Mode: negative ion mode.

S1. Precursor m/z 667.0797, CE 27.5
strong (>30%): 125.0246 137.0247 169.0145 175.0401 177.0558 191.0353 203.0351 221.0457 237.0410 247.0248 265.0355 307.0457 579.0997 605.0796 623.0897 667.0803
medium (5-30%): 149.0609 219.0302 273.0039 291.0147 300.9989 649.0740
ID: C27H23O20-; most likely C27H24O20 as [M-H]-. No structure assigned. (p = 0.98).
Peaks:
  125.0246 C6H5O3-
  137.0247 C7H5O3-
  149.0609 C9H9O2-
  169.0145 C7H5O5-
  175.0401 C10H7O3-
  177.0558 C10H9O3-
  191.0353 C10H7O4-
  203.0351 C11H7O4-
  219.0302 C11H7O5-
  221.0457 C11H9O5-
  237.0410 C11H9O6-
  247.0248 C12H7O6-
  265.0355 C12H9O7-
  291.0147 C13H7O8-
  307.0457 C14H11O8-
  579.0997 C25H23O16- (C2O4 lost)
  605.0796 C26H21O17- (CH2O3 lost)
  623.0897 C26H23O18- (CO2 lost)
  667.0803 C27H23O20- (precursor)

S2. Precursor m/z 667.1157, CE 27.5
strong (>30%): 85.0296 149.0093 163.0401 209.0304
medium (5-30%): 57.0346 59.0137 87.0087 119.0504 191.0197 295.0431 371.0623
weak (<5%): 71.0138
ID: Tentative composition C28H27O19-. (p = 0.82).
Peaks:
  57.0346 C3H5O-
  59.0137 C2H3O2-
  71.0138 C3H3O2-
  85.0296 C4H5O2-
  87.0087 C3H3O3-
  119.0504 C8H7O-
  149.0093 C4H5O6-
  163.0401 C9H7O3-
  191.0197 C6H7O7-
  209.0304 C6H9O8-
  371.0623 C15H15O11-

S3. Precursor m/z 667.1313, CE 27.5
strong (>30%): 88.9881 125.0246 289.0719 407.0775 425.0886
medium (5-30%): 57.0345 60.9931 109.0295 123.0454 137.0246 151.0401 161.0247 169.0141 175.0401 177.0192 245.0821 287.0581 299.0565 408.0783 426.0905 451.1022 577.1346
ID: C32H27O16-; most likely C31H26O14 as [M+HCOO]-. No structure assigned. (p = 0.84).
Structure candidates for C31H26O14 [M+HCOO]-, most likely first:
  O=C(O)OC1Cc2c(O)cc(O)c(C3c4c(O)cc(O)cc4OC(c4ccc(O)c(O)c4)C3O)c2OC1c1ccc(O)c(O)c1 (in silico) (0.12)
  something else (0.88)
Peaks:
  57.0345 C3H5O-
  60.9931 CHO3-
  88.9881 C2HO4-
  109.0295 C6H5O2-
  123.0454 C7H7O2-
  125.0246 C6H5O3-
  137.0246 C7H5O3-
  151.0401 C8H7O3-
  161.0247 C9H5O3-
  169.0141 C7H5O5-
  175.0401 C10H7O3-
  177.0192 C9H5O4-
  245.0821 C14H13O4-
  289.0719 C15H13O6-
  299.0565 C16H11O6-
  407.0775 C22H15O8-
  425.0886 C22H17O9-
  577.1346 C30H25O12- (C2H2O4 lost)

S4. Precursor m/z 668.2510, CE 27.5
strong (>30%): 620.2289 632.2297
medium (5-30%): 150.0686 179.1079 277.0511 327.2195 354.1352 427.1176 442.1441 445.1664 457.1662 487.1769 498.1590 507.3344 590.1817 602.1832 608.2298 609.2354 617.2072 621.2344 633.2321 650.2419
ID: Level 4: C28H36F2N7O10-.
Peaks:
  150.0686 C4H9FN3O2-
  179.1079 C11H15O2-
  590.1817 C25H26F2N7O8- (C3H10O2 lost)
  602.1832 C26H26F2N7O8- (C2H10O2 lost)
  608.2298 C26H32F2N7O8- (C2H4O2 lost)
  620.2289 C27H32F2N7O8- (CH4O2 lost)
  632.2297 C28H32F2N7O8- (2 H2O lost)
  650.2419 C28H34F2N7O9- (H2O lost)

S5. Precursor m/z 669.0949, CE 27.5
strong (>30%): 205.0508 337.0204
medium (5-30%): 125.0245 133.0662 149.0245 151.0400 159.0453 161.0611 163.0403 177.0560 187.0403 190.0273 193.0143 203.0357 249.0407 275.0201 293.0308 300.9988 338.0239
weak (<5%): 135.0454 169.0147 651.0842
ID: C27H25O20-; most likely C27H26O20 as [M-H]-. No structure assigned. (p = 0.99).
Structure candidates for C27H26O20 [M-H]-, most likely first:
  O=C(O)CC(C(=O)OCC1OC(OC(=O)c2cc(O)c(O)c(O)c2)C(O)C(O)C1O)C1c2c(cc(O)c(O)c2O)C(=O)OC1C(=O)O (0.06)
  O=C(O)CC(C(=O)OC1C(O)C(CO)OC(OC(=O)c2cc(O)c(O)c(O)c2)C1O)C1c2c(cc(O)c(O)c2O)C(=O)OC1C(=O)O (0.05)
  O=C(O)CC(C(=O)OC1C(CO)OC(OC(=O)c2cc(O)c(O)c(O)c2)C(O)C1O)C1c2c(cc(O)c(O)c2O)C(=O)OC1C(=O)O (0.03)
  something else (0.86)
Peaks:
  125.0245 C6H5O3-
  133.0662 C9H9O-
  135.0454 C8H7O2-
  149.0245 C8H5O3-
  151.0400 C8H7O3-
  159.0453 C10H7O2-
  161.0611 C10H9O2-
  163.0403 C9H7O3-
  169.0147 C7H5O5-
  177.0560 C10H9O3-
  187.0403 C11H7O3-
  193.0143 C9H5O5-
  203.0357 C11H7O4-
  205.0508 C11H9O4-
  249.0407 C12H9O6-
  275.0201 C13H7O7-
  293.0308 C13H9O8-
  337.0204 C14H9O10-
  651.0842 C27H23O19- (H2O lost)

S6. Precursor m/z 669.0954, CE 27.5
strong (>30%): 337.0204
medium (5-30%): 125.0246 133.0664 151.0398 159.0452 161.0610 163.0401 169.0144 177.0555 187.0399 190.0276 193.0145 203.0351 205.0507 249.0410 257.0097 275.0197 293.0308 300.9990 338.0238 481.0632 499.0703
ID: C27H25O20-; most likely C27H26O20 as [M-H]-. No structure assigned. (p = 0.97).
Structure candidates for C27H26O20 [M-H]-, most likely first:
  O=C(O)CC(C(=O)OCC1OC(OC(=O)c2cc(O)c(O)c(O)c2)C(O)C(O)C1O)C1c2c(cc(O)c(O)c2O)C(=O)OC1C(=O)O (0.06)
  O=C(O)CC(C(=O)OC1C(O)C(CO)OC(OC(=O)c2cc(O)c(O)c(O)c2)C1O)C1c2c(cc(O)c(O)c2O)C(=O)OC1C(=O)O (0.05)
  O=C(O)CC(C(=O)OC1C(CO)OC(OC(=O)c2cc(O)c(O)c(O)c2)C(O)C1O)C1c2c(cc(O)c(O)c2O)C(=O)OC1C(=O)O (0.03)
  something else (0.86)
Peaks:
  125.0246 C6H5O3-
  133.0664 C9H9O-
  151.0398 C8H7O3-
  159.0452 C10H7O2-
  161.0610 C10H9O2-
  163.0401 C9H7O3-
  169.0144 C7H5O5-
  177.0555 C10H9O3-
  187.0399 C11H7O3-
  193.0145 C9H5O5-
  203.0351 C11H7O4-
  205.0507 C11H9O4-
  249.0410 C12H9O6-
  275.0197 C13H7O7-
  293.0308 C13H9O8-
  337.0204 C14H9O10-
  481.0632 C20H17O14-

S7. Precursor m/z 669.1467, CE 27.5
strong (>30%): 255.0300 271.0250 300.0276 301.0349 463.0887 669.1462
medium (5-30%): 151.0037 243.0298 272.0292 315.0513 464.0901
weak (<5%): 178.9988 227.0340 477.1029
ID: C32H29O16-; most likely C32H30O16 as [M-H]-. No structure assigned. Class: Flavonoids. (p = 1.00).
Structure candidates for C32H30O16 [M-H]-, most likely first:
  COc1cc(C=CC(=O)OCC2OC(Oc3c(-c4ccc(O)c(O)c4)oc4cc(O)cc(O)c4c3=O)C(O)C(O)C2O)cc(OC)c1O (0.49)
  COc1cc(C=CC(=O)OC2C(Oc3c(-c4ccc(O)c(O)c4)oc4cc(O)cc(O)c4c3=O)OC(CO)C(O)C2O)cc(OC)c1O (0.04)
  something else (0.47)
Peaks:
  243.0298 C13H7O5-
  300.0276 C15H8O7-•
  301.0349 C15H9O7-
  315.0513 C16H11O7-
  463.0887 C21H19O12-
  669.1462 C32H29O16- (precursor)

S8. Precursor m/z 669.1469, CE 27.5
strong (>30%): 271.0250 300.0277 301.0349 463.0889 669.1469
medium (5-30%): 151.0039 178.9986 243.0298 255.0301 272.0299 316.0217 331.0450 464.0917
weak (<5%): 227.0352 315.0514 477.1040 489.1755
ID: C32H29O16-; most likely C32H30O16 as [M-H]-. No structure assigned. (p = 0.99).
Structure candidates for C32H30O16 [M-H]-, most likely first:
  COc1cc(C=CC(=O)OCC2OC(Oc3c(-c4ccc(O)c(O)c4)oc4cc(O)cc(O)c4c3=O)C(O)C(O)C2O)cc(OC)c1O (0.49)
  COc1cc(C=CC(=O)OC2C(Oc3c(-c4ccc(O)c(O)c4)oc4cc(O)cc(O)c4c3=O)OC(CO)C(O)C2O)cc(OC)c1O (0.04)
  something else (0.47)
Peaks:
  227.0352 C13H7O4-
  243.0298 C13H7O5-
  300.0277 C15H8O7-•
  301.0349 C15H9O7-
  315.0514 C16H11O7-
  463.0889 C21H19O12-
  477.1040 C22H21O12-
  669.1469 C32H29O16- (precursor)

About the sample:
Study organism: Persicaria chinensis
Acquired on: Q Exactive
Title: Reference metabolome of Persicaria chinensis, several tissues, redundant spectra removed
